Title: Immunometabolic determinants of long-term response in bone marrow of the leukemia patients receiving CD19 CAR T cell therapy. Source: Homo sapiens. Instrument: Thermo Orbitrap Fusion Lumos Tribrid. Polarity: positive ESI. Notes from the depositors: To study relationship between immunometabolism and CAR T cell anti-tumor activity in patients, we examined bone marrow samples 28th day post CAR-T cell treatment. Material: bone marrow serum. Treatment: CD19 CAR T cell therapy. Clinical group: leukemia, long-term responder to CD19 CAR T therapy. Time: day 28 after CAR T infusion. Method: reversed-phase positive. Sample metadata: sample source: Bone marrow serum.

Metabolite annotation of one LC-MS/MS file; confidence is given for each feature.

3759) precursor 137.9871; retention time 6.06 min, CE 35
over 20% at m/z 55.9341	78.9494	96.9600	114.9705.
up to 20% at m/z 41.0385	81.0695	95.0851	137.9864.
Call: Not annotated.

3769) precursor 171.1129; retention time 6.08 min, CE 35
over 20% at m/z 69.0332 [C4H5O+]	126.0909 [C7H12NO+ (CH3NO lost)].
up to 20% at m/z 41.0384 [C3H5+]	58.0649 [C3H8N+]	97.0072	98.0960 [C6H12N+ (C2H3NO2 lost)].
Call: [M+H]+, C8H14N2O2, CCC(C(N)=O)N1CCCC1=O, Levetiracetam [level 2]. (Carboxylic acids and derivatives)

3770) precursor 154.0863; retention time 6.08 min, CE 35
over 20% at m/z 41.0384 [C3H5+]	69.0332 [C4H5O+ (C4H7NO lost)]	126.0908 [C7H12NO+ (CO lost)].
up to 20% at m/z 58.0648 [C3H8N+ (C5H4O2 lost)]	72.9368	80.9447	98.0960 [C6H12N+ (C2O2 lost)]	98.9551	116.9657	130.9813.
Call: Ion formula C8H12NO2+; adduct and structure open. Class: Carboxylic acids and derivatives.

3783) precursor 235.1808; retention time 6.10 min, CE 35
over 20% at m/z 86.0961 [C5H12N+].
up to 20% at m/z 58.0649.
Call: Ion C14H23N2O+, likely [M+H]+ of C14H22N2O; structure open.

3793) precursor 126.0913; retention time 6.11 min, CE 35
over 20% at m/z 41.0384 [C3H5+ (C4H7NO lost)]	69.0332 [C4H5O+ (C3H7N lost)]	126.0909 [precursor].
up to 20% at m/z 55.0540 [C4H7+ (C3H5NO lost)]	56.0493 [C3H6N+ (C4H6O lost)]	58.0649 [C3H8N+ (C4H4O lost)]	70.0648 [C4H8N+ (C3H4O lost)]	98.0597	98.0961 [C6H12N+ (CO lost)].
Call: Level 3: related to the [M+H]+ ion of N-Vinyl-2-pyrrolidone, C=CN1CCCC1=O, with +CH2 (+14.0157 Da). 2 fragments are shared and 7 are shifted. That gives C7H11NO ([M+H]+). Reads as one more CH2 (methylated form or homolog). May be an in-source fragment of 3769.

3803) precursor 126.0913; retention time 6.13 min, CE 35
over 20% at m/z 40.0261	41.0384 [C3H5+ (C4H7NO lost)]	42.0417	43.0177 [C2H3O+ (C5H9N lost)]	58.0649 [C3H8N+ (C4H4O lost)]	69.0332 [C4H5O+ (C3H7N lost)]	70.0365.
up to 20% at m/z 59.0683	79.0541 [C6H7+ (CH5NO lost)]	81.0697 [C6H9+ (CH3NO lost)].
Call: Ion formula C7H12NO+; adduct and structure open. Possibly formed in the source.

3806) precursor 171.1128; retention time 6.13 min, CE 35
over 20% at m/z 69.0332 [C4H5O+]	126.0909 [C7H12NO+ (CH3NO lost)].
up to 20% at m/z 41.0384 [C3H5+]	55.0540 [C4H7+]	58.0649 [C3H8N+]	72.0441	78.9967	97.0072	98.0961 [C6H12N+ (C2H3NO2 lost)].
Call: [M+H]+, C8H14N2O2, CCC(C(N)=O)N1CCCC1=O, Levetiracetam [level 2]. Belongs to Carboxylic acids and derivatives.

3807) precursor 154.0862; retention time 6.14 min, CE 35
over 20% at m/z 41.0384 [C3H5+]	69.0332 [C4H5O+ (C4H7NO lost)]	126.0909 [C7H12NO+ (CO lost)]	130.9814.
up to 20% at m/z 58.0649 [C3H8N+ (C5H4O2 lost)]	72.9368	80.9447	98.0960 [C6H12N+ (C2O2 lost)]	98.9552	116.9657.
Call: Ion formula C8H12NO2+; adduct and structure open. Class: Carboxylic acids and derivatives.

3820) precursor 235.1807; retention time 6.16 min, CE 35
over 20% at m/z 86.0961 [C5H12N+].
up to 20% at m/z 58.0649 [C3H8N+].
Call: Ion C14H23N2O+, likely [M+H]+ of C14H22N2O; structure open.

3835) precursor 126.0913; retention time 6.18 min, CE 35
over 20% at m/z 41.0384 [C3H5+ (C4H7NO lost)]	69.0332 [C4H5O+ (C3H7N lost)]	126.0909 [precursor].
up to 20% at m/z 55.0540 [C4H7+ (C3H5NO lost)]	56.0492 [C3H6N+ (C4H6O lost)]	58.0649 [C3H8N+ (C4H4O lost)]	70.0648 [C4H8N+ (C3H4O lost)]	98.0596	98.0960 [C6H12N+ (CO lost)].
Call: Level 3: related to the [M+H]+ ion of N-Vinyl-2-pyrrolidone, C=CN1CCCC1=O, with +CH2 (+14.0157 Da). 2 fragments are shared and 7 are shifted. Formula C7H11NO, [M+H]+. Likely change: one more CH2 (methylated form or homolog). Co-elutes with 3806, which gives this ion as a fragment: possibly formed in the source.

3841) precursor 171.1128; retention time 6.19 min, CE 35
over 20% at m/z 69.0332 [C4H5O+]	126.0908 [C7H12NO+ (CH3NO lost)].
up to 20% at m/z 41.0384 [C3H5+]	55.0539 [C4H7+]	58.0648 [C3H8N+]	72.0440	78.9966	97.0072	98.0960 [C6H12N+ (C2H3NO2 lost)]	120.0231.
Call: C8H14N2O2, [M+H]+: Levetiracetam or an isomer (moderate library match). CCC(C(N)=O)N1CCCC1=O

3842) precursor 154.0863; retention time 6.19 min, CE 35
over 20% at m/z 41.0384 [C3H5+]	69.0332 [C4H5O+ (C4H7NO lost)]	80.9447	116.9657	126.0909 [C7H12NO+ (CO lost)]	130.9814.
up to 20% at m/z 58.0649 [C3H8N+ (C5H4O2 lost)]	72.9368	98.0960 [C6H12N+ (C2O2 lost)]	98.9552.
Call: Ion formula C8H12NO2+; adduct and structure open. Class: Carboxylic acids and derivatives.

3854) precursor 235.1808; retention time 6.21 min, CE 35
over 20% at m/z 86.0961 [C5H12N+].
up to 20% at m/z 58.0649.
Call: Ion C14H23N2O+, likely [M+H]+ of C14H22N2O; structure open.

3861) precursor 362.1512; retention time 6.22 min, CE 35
over 20% at m/z 58.0649 [C3H8N+]	261.1028 [C14H14FN2O2+]	318.1606 [C17H21FN3O2+ (CO2 lost)]	362.1503 [precursor].
up to 20% at m/z 70.0648 [C4H8N+]	72.0805 [C4H10N+]	84.0805 [C5H10N+]	205.0401 [C10H6FN2O2+]	219.0558 [C11H8FN2O2+]	221.0716 [C11H10FN2O2+].
Call: [M+H]+ of Levofloxacin (C18H20FN3O4); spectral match. CC1COc2c(N3CCN(C)CC3)c(F)cc3c(=O)c(C(=O)O)cn1c23. Class: Organoheterocyclic compounds > Quinolines and derivatives.

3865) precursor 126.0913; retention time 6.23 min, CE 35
over 20% at m/z 41.0384 [C3H5+ (C4H7NO lost)]	69.0332 [C4H5O+ (C3H7N lost)]	126.0908 [precursor].
up to 20% at m/z 42.0336	55.0539 [C4H7+ (C3H5NO lost)]	58.0648 [C3H8N+ (C4H4O lost)]	62.0884	70.0648 [C4H8N+ (C3H4O lost)]	84.9593	98.0960 [C6H12N+ (CO lost)].
Call: Ion formula C7H12NO+; adduct and structure open. Possibly formed in the source. Co-elutes with 3841, which gives this ion as a fragment: possibly formed in the source.

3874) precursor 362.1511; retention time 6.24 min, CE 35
over 20% at m/z 58.0649 [C3H8N+]	261.1028 [C14H14FN2O2+]	262.1060 [C14H16NO4+]	319.1637.
up to 20% at m/z 70.0648 [C4H8N+]	72.0805 [C4H10N+]	84.0804 [C5H10N+]	220.0595 [C11H10NO4+]	221.0715 [C11H10FN2O2+]	222.0750 [C11H12NO4+].
Call: [M+H]+ of C18H20FN3O4: Levofloxacin, CC1COc2c(N3CCN(C)CC3)c(F)cc3c(=O)c(C(=O)O)cn1c23, or an isomer much like it. Class: Quinolines and derivatives.
Structure candidates for C18H20FN3O4 [M+H]+, most likely first: 0.36 Levofloxacin, CC1COc2c(N3CCN(C)CC3)c(F)cc3c(=O)c(C(=O)O)cn1c23 | 0.03 CC1COc2c(N3CCN(C)CC3)c(F)cn3c(=O)c(C(=O)O)cc1c23 | 0.61 other

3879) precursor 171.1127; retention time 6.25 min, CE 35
over 20% at m/z 69.0332 [C4H5O+]	126.0909 [C7H12NO+ (CH3NO lost)].
up to 20% at m/z 41.0384 [C3H5+]	55.0540 [C4H7+]	58.0648 [C3H8N+]	72.0441	78.9967	97.0072	98.0960 [C6H12N+ (C2H3NO2 lost)]	130.0075.
Call: C8H14N2O2, [M+H]+: Levetiracetam or an isomer (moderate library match). CCC(C(N)=O)N1CCCC1=O

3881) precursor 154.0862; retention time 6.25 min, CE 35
over 20% at m/z 41.0384 [C3H5+]	69.0332 [C4H5O+ (C4H7NO lost)]	72.9368	80.9447	116.9657	126.0909 [C7H12NO+ (CO lost)]	130.9814.
up to 20% at m/z 58.0649 [C3H8N+ (C5H4O2 lost)]	98.9552	112.9709.
Call: Ion formula C8H12NO2+; adduct and structure open.

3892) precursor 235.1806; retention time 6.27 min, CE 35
over 20% at m/z 86.0961 [C5H12N+].
up to 20% at m/z 58.0649.
Call: Ion C14H23N2O+, likely [M+H]+ of C14H22N2O; structure open.

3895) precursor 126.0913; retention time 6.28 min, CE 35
over 20% at m/z 41.0384 [C3H5+ (C4H7NO lost)]	69.0332 [C4H5O+ (C3H7N lost)]	126.0909 [precursor].
up to 20% at m/z 55.0540 [C4H7+ (C3H5NO lost)]	56.0492 [C3H6N+ (C4H6O lost)]	58.0649 [C3H8N+ (C4H4O lost)]	62.0884	70.0648 [C4H8N+ (C3H4O lost)]	84.9594	98.0960 [C6H12N+ (CO lost)].
Call: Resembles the [M+H]+ spectrum of N-Vinyl-2-pyrrolidone (C=CN1CCCC1=O, m/z 112.0757); the precursor differs by +CH2. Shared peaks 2, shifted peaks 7. Formula C7H11NO, [M+H]+. Likely change: one more CH2 (methylated form or homolog). The link is tentative. May be an in-source fragment of 3879.

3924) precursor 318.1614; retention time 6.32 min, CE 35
over 20% at m/z 58.0649 [C3H8N+]	261.1027 [C14H14FN2O2+ (C3H7N lost)]	318.1605 [precursor].
up to 20% at m/z 70.0648 [C4H8N+]	72.0805 [C4H10N+]	84.0804 [C5H10N+]	205.0403 [C10H6FN2O2+]	205.0764 [C11H10FN2O+]	219.0558 [C11H8FN2O2+ (C6H13N lost)]	221.0715 [C11H10FN2O2+ (C6H11N lost)].
Call: Ion formula C17H21FN3O2+; adduct and structure open. Class: Quinolines and derivatives. Possibly formed in the source.

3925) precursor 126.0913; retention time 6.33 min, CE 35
over 20% at m/z 41.0384 [C3H5+ (C4H7NO lost)]	58.0649 [C3H8N+ (C4H4O lost)]	69.0332 [C4H5O+ (C3H7N lost)]	126.0908 [precursor].
up to 20% at m/z 42.0336 [C2H4N+ (C5H8O lost)]	55.0540 [C4H7+ (C3H5NO lost)]	62.0884	70.0648 [C4H8N+ (C3H4O lost)]	84.9594	98.0960 [C6H12N+ (CO lost)].
Call: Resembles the [M+H]+ spectrum of N-Vinyl-2-pyrrolidone (C=CN1CCCC1=O, m/z 112.0757); the precursor differs by +CH2. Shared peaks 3, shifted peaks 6. Formula C7H11NO, [M+H]+. Reads as one more CH2 (methylated form or homolog). Treat the relationship as a lead only.

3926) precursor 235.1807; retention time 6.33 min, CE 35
over 20% at m/z 86.0961 [C5H12N+].
up to 20% at m/z 58.0649 [C3H8N+].
Call: Ion C14H23N2O+, likely [M+H]+ of C14H22N2O; structure open.

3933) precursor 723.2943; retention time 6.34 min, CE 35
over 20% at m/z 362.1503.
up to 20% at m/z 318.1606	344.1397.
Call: Ion formula C36H41F2N6O8+; adduct and structure open.

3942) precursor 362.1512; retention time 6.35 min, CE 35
over 20% at m/z 261.1030 [C14H14FN2O2+]	262.1064 [C14H16NO4+]	319.1643.
up to 20% at m/z 58.0649 [C3H8N+]	70.0648 [C4H8N+]	220.0597 [C11H10NO4+]	222.0752 [C11H12NO4+]	234.0754	317.1470	318.1602 [C17H21FN3O2+ (CO2 lost)].
Call: [M+H]+ of C18H20FN3O4: Levofloxacin, CC1COc2c(N3CCN(C)CC3)c(F)cc3c(=O)c(C(=O)O)cn1c23, or an isomer much like it. Class: Quinolines and derivatives.
Structure candidates for C18H20FN3O4 [M+H]+, most likely first: 0.36 Levofloxacin, CC1COc2c(N3CCN(C)CC3)c(F)cc3c(=O)c(C(=O)O)cn1c23 | 0.03 CC1COc2c(N3CCN(C)CC3)c(F)cn3c(=O)c(C(=O)O)cc1c23 | 0.61 other

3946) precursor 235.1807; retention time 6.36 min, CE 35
over 20% at m/z 86.0961 [C5H12N+]	87.0994.
up to 20% at m/z 58.0649 [C3H8N+].
Call: Ion C14H23N2O+, likely [M+H]+ of C14H22N2O; structure open. Class: Benzene and substituted derivatives.

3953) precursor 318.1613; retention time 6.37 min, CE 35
over 20% at m/z 58.0648 [C3H8N+]	261.1027 [C14H14FN2O2+ (C3H7N lost)]	318.1607 [precursor].
up to 20% at m/z 70.0648 [C4H8N+]	72.0804 [C4H10N+]	84.0805 [C5H10N+]	179.0370	205.0400 [C10H6FN2O2+]	219.0559 [C11H8FN2O2+ (C6H13N lost)]	221.0715 [C11H10FN2O2+ (C6H11N lost)].
Call: Ion formula C17H21FN3O2+; adduct and structure open. Class: Quinolines and derivatives. Possibly formed in the source.

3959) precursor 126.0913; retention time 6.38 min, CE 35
over 20% at m/z 41.0384 [C3H5+ (C4H7NO lost)]	58.0648 [C3H8N+ (C4H4O lost)]	69.0332 [C4H5O+ (C3H7N lost)]	126.0908 [precursor].
up to 20% at m/z 42.0336	55.0540 [C4H7+ (C3H5NO lost)]	62.0884	70.0648	84.9593	98.0960 [C6H12N+ (CO lost)].
Call: Ion formula C7H12NO+; adduct and structure open. Possibly formed in the source.

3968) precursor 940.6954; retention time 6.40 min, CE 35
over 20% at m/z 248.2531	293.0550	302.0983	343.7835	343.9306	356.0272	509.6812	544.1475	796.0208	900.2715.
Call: Unknown.

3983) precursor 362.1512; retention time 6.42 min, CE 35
over 20% at m/z 58.0650 [C3H8N+]	261.1031 [C14H14FN2O2+]	318.1609 [C17H21FN3O2+ (CO2 lost)]	362.1508 [precursor].
up to 20% at m/z 70.0650 [C4H8N+]	84.0807 [C5H10N+]	179.0376	205.0407 [C10H6FN2O2+]	219.0564 [C11H8FN2O2+]	221.0720 [C11H10FN2O2+].
Call: [M+H]+ of Levofloxacin (C18H20FN3O4); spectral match. CC1COc2c(N3CCN(C)CC3)c(F)cc3c(=O)c(C(=O)O)cn1c23 A positional isomer or stereoisomer could give the same spectrum.

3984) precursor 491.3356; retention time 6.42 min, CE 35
over 20% at m/z 257.1620 [C14H22N2NaO+]	258.1654.
Call: Ion C28H44N4NaO2+, likely [2M+Na]+ of C14H22N2O; structure open. Another ion of the same compound would help confirm this.

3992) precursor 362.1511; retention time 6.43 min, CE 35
over 20% at m/z 58.0649 [C3H8N+]	261.1031 [C14H14FN2O2+]	262.1065 [C14H16NO4+]	319.1646.
up to 20% at m/z 70.0648 [C4H8N+]	84.0806 [C5H10N+]	205.0406 [C10H6FN2O2+]	219.0564 [C11H8FN2O2+]	222.0755 [C11H12NO4+]	318.1619.
Call: [M+H]+ of C18H20FN3O4: Levofloxacin, CC1COc2c(N3CCN(C)CC3)c(F)cc3c(=O)c(C(=O)O)cn1c23, or an isomer much like it.
Structure candidates for C18H20FN3O4 [M+H]+, most likely first: 0.36 Levofloxacin, CC1COc2c(N3CCN(C)CC3)c(F)cc3c(=O)c(C(=O)O)cn1c23 | 0.03 CC1COc2c(N3CCN(C)CC3)c(F)cn3c(=O)c(C(=O)O)cc1c23 | 0.61 other

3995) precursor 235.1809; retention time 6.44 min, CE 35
over 20% at m/z 86.0961 [C5H12N+]	87.0994.
up to 20% at m/z 58.0649 [C3H8N+].
Call: Ion C14H23N2O+, likely [M+H]+ of C14H22N2O; structure open. Class: Benzene and substituted derivatives.

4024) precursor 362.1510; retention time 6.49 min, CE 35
over 20% at m/z 261.1027 [C14H14FN2O2+]	318.1605 [C17H21FN3O2+ (CO2 lost)]	362.1502 [precursor].
up to 20% at m/z 58.0649 [C3H8N+]	70.0648 [C4H8N+]	72.0805 [C4H10N+]	179.0374	205.0402 [C10H6FN2O2+]	219.0558 [C11H8FN2O2+]	221.0716 [C11H10FN2O2+].
Call: [M+H]+, C18H20FN3O4, CC1COc2c(N3CCN(C)CC3)c(F)cc3c(=O)c(C(=O)O)cn1c23, Levofloxacin [level 2]. Belongs to Quinolines and derivatives.

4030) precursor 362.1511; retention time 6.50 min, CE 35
over 20% at m/z 58.0649 [C3H8N+]	261.1030 [C14H14FN2O2+]	262.1061 [C14H16NO4+]	319.1638.
up to 20% at m/z 70.0649 [C4H8N+]	71.0683	72.0806 [C4H10N+]	220.0592 [C11H10NO4+]	221.0715 [C11H10FN2O2+]	222.0744 [C11H12NO4+].
Call: [M+H]+ of C18H20FN3O4: Levofloxacin, CC1COc2c(N3CCN(C)CC3)c(F)cc3c(=O)c(C(=O)O)cn1c23, or an isomer much like it. Class: Quinolines and derivatives.
Structure candidates for C18H20FN3O4 [M+H]+, most likely first: 0.37 Levofloxacin, CC1COc2c(N3CCN(C)CC3)c(F)cc3c(=O)c(C(=O)O)cn1c23 | 0.03 CC1COc2c(N3CCN(C)CC3)c(F)cn3c(=O)c(C(=O)O)cc1c23 | 0.60 other

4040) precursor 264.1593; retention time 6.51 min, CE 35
over 20% at m/z 88.0753 [C4H10NO+]	121.0644 [C8H9O+]	128.1065 [C7H14NO+]	149.0956 [C10H13O+].
up to 20% at m/z 70.0648 [C4H8N+]	91.0538 [C7H7+]	109.0644 [C7H9O+]	177.0903 [C11H13O2+ (C4H9NO lost)]	264.1586 [precursor].
Call: Ion formula C15H22NO3+; adduct and structure open. Class: Organooxygen compounds.

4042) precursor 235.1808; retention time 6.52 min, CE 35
over 20% at m/z 86.0961 [C5H12N+]	87.0994.
up to 20% at m/z 58.0648 [C3H8N+].
Call: Ion C14H23N2O+, likely [M+H]+ of C14H22N2O; structure open. Class: Benzene and substituted derivatives.

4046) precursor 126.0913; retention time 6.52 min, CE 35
over 20% at m/z 41.0384 [C3H5+ (C4H7NO lost)]	69.0332 [C4H5O+ (C3H7N lost)]	126.0909 [precursor].
up to 20% at m/z 55.0540 [C4H7+ (C3H5NO lost)]	56.9645	58.0649 [C3H8N+ (C4H4O lost)]	62.0884	70.0648 [C4H8N+ (C3H4O lost)]	84.9594	98.0960 [C6H12N+ (CO lost)].
Call: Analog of N-Vinyl-2-pyrrolidone (C=CN1CCCC1=O); mass difference +14.0157, +CH2. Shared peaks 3, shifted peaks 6. So [M+H]+ of C7H11NO. Most simply one more CH2 (methylated form or homolog), position undetermined. The link is tentative.
